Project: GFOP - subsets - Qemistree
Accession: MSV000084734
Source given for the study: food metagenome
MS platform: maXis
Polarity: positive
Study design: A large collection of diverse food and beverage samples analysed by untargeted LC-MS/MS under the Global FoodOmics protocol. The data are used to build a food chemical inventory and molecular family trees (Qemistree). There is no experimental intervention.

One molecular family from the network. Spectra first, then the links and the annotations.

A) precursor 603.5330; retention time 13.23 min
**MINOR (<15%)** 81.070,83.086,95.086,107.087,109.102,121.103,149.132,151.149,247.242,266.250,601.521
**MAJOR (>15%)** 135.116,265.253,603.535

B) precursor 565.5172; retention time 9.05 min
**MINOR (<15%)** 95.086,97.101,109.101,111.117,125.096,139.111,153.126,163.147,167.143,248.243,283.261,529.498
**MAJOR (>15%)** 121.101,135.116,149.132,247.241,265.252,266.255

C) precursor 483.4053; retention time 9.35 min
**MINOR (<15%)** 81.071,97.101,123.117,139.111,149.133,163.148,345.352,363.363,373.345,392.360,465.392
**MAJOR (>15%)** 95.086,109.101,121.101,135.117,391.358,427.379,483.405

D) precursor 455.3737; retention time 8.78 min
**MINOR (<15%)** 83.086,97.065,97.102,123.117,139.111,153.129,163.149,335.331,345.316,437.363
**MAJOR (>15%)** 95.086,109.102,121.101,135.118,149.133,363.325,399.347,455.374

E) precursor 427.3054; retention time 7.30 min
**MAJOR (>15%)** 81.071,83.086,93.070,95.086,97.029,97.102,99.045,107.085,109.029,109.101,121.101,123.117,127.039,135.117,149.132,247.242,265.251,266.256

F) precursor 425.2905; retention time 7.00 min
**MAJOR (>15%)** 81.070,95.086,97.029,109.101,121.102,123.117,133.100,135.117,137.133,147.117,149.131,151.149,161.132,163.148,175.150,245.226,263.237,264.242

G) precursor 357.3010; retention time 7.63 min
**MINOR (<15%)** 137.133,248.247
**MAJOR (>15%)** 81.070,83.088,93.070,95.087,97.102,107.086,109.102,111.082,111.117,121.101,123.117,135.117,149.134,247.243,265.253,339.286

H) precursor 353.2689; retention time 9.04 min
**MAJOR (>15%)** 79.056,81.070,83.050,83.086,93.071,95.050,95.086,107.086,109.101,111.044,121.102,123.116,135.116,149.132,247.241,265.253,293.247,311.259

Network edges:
E = G +C3H2O2 (70.004)
C = G +C8H14O (126.104)
B = G +C15H28 (208.216)
G = H +H4 (4.032)
A = G +C18H30 (246.232)
E = F +H2 (2.015)
C = D +C2H4 (28.032)

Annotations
G: [M+H]+ of MG 18:1, C21H40O4; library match, given at the level the spectrum supports.
E: Ion formula probably C24H43O6+. Estimated probability 0.89.
C: Assigned ions: 427.379 C26H51O4+, 391.358 C26H47O2+, 135.117 C10H15+, 121.101 C9H13+. Ion formula probably C29H55O5+. Estimated probability 0.74.
B: Ion formula C36H69O4+; adduct and structure open. Likely class: Fatty Acyls.
H: Propagated from G (-H4): C21H36O4 as [M+H]+. Probably four fewer hydrogens (two more double bonds or rings); the site is not known.
A: Ion C39H71O4+, likely [M+H-H2O]+ of C39H72O5; structure open. Likely class: Glycerolipids.
F: Ion formula C24H41O6+; adduct and structure open.
D: Ion formula probably C27H51O5+.
